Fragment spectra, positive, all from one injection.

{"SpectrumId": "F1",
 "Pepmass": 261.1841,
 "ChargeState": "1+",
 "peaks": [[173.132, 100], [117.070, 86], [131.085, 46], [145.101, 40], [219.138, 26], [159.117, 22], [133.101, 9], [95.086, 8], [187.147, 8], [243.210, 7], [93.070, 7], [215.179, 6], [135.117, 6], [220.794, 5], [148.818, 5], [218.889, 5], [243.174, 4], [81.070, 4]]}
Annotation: Ion C17H25O2+, likely [M+H]+ of C17H24O2; structure open. RT 585 s.

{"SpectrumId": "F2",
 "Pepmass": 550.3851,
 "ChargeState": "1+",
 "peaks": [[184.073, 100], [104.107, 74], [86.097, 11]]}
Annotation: Fragments are those of a lysophosphatidylcholine. Mass fits LPC 20:1, C28H56NO7P, as [M+H]+. The chain is known only by its carbons and double bonds. RT 609 s.

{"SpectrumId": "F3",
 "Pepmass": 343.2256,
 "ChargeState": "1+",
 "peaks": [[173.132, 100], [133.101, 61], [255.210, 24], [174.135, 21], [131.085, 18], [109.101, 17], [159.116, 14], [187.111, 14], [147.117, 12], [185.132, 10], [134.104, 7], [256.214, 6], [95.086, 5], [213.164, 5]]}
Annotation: Ion C22H31O3+, likely [M+H]+ of C22H30O3; structure open. Likely class: Prenol lipids. RT 614 s.
Chance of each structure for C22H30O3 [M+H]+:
  CC(=O)OC(=O)C1(C)CCCC2(C)c3ccc(C(C)C)cc3CCC12 (in silico): 0.09
  CC(=O)c1cc2c(cc1C(C)C)C1(C)CCCC(C)(C(=O)O)C1CC2: 0.08
  COC(=O)C1(C)CCCC2(C)c3cc(C=O)c(C(C)C)cc3CCC12: 0.08
  other: 0.75

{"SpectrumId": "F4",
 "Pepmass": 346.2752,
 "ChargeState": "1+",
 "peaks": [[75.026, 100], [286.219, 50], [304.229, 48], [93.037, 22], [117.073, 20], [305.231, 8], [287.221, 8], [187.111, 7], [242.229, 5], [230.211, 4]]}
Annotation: Not annotated. RT 630 s.

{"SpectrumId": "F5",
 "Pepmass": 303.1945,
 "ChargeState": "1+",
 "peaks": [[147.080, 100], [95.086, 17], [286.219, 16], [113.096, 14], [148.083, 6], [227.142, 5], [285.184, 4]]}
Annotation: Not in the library, but it fragments like 5'-Carboxy-alpha-chromanol (Cc1c(C)c2c(c(C)c1O)CCC(C)(CCCC(C)C(=O)O)O2) offset by -18.0106 = -H2O. Ion formula C19H27O3+. The scaffold is a hypothesis. RT 582 s.

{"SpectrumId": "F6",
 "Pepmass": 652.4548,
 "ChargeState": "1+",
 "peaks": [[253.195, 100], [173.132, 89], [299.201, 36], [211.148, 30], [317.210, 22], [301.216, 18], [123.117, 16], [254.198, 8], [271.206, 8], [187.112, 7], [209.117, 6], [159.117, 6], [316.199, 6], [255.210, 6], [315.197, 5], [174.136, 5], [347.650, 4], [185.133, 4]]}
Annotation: Ion C40H62NO6+, likely [M+NH4]+ of C40H58O6; structure open. RT 697 s.

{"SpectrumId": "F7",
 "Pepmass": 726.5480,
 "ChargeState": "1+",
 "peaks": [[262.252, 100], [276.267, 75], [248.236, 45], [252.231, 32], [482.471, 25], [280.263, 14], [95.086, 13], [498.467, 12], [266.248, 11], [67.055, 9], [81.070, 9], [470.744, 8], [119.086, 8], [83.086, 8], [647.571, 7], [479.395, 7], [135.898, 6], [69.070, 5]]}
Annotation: Ion C41H76NO9+, likely [M+H]+ of C41H75NO9; structure open. RT 836 s.
Chance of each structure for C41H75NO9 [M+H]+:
  Cordycerebroside B, CCCCCCCCCCCCC=CC(O)C(=O)NC(COC1OC(CO)C(O)C(O)C1O)C(O)C=CCC(CC)CC=C(C)CCCCCC: 0.12
  other: 0.88

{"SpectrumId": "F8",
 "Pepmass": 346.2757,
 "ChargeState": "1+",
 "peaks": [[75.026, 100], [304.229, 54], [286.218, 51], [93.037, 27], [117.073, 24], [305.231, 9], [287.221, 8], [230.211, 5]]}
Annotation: Unknown. RT 599 s.

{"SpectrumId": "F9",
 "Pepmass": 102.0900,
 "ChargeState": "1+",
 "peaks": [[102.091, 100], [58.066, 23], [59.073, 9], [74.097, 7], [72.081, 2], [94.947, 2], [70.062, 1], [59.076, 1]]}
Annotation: Composition C5H12NO+; not identified further. RT 720 s.

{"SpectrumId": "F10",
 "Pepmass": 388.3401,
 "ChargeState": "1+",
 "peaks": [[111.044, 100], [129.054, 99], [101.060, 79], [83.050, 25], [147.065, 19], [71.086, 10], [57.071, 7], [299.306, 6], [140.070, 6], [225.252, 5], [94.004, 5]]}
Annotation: Composition C22H46NO4+; not identified further. Likely class: Fatty Acyls. RT 751 s.

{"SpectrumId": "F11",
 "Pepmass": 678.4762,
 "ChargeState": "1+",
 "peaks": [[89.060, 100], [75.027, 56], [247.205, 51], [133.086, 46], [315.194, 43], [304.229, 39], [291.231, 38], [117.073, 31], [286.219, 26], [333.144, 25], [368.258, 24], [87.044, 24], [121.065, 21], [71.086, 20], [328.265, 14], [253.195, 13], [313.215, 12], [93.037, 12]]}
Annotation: Composition C35H68NO11+; not identified further. RT 583 s.

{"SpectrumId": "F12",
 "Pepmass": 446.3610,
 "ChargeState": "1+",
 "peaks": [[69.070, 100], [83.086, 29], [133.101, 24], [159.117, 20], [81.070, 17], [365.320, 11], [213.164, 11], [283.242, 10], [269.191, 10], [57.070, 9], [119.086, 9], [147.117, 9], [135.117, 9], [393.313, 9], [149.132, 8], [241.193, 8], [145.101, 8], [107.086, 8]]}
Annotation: Ion C28H48NO3+, likely [M+NH4]+ of C28H44O3; structure open. RT 670 s.
Chance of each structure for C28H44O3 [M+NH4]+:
  Ergosterol peroxide, CC(C)C(C)C=CC(C)C1CCC2C1(C)CCC1C23C=CC2(CC(O)CCC12C)OO3: 0.30
  other: 0.70

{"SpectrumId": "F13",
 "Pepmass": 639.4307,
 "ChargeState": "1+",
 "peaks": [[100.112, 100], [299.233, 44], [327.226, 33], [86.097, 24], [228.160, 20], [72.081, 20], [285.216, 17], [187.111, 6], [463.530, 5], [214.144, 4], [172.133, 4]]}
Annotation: Ion C33H59N4O8+, likely [M+H]+ of C33H58N4O8; structure open. Likely class: Peptidomimetics. RT 620 s.
Chance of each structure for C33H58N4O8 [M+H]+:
  Sporidesmolide-I, CC(C)CC1N=C(O)C(C(C)C)N=C(O)C(C(C)C)OC(=O)C(CC(C)C)N(C)C(=O)C(C(C)C)N=C(O)C(C(C)C)OC1=O: 0.30
  CC(C)CC1NC(=O)C(C(C)C)NC(=O)CC(C)COC(=O)C(CC(C)C)N(C)C(=O)C(C(C)C)NC(=O)C(C(C)C)OC1=O: 0.15
  other: 0.55

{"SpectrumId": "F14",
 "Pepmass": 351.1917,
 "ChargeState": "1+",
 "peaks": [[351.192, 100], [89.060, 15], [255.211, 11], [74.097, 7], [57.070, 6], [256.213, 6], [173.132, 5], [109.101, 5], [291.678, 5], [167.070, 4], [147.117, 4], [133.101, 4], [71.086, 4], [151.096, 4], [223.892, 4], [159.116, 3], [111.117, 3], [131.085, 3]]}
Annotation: Ion C21H28NaO3+, likely [M+Na]+ of C21H28O3; structure open. Likely class: Prenol lipids. This ion alone may not settle the call. RT 617 s.

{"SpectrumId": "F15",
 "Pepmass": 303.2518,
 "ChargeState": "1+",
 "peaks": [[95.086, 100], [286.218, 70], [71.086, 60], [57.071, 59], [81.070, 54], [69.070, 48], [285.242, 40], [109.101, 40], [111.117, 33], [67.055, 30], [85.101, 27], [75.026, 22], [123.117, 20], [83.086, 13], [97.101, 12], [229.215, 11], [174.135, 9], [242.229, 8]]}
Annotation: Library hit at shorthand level: MG 14:0 | C17H34O4 | [M+H]+. Branching and the place of the chain on the backbone are not determined. Class: monoacylglycerol. RT 619 s.

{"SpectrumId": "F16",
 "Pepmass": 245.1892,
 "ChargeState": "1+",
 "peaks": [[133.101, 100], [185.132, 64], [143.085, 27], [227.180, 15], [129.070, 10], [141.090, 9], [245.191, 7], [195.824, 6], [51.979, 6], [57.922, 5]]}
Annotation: Composition C17H25O+; not identified further. RT 591 s.

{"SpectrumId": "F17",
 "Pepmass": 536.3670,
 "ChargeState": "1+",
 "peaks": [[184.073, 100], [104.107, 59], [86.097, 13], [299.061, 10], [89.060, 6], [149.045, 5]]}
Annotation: [M+H]+ of LPC 19:1, C27H54NO7P (rule-based lipid annotation). The chain is known only by its carbons and double bonds. RT 580 s.

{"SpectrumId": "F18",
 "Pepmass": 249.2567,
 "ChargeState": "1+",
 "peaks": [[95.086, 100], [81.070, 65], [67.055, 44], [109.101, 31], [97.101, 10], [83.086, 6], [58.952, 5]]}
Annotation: Composition C18H33+; not identified further. RT 732 s.

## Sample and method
Organisms in the study include: Bacteria, Fungi
Acquired on: Q Exactive Plus
Material: building material coupon swab
Setting: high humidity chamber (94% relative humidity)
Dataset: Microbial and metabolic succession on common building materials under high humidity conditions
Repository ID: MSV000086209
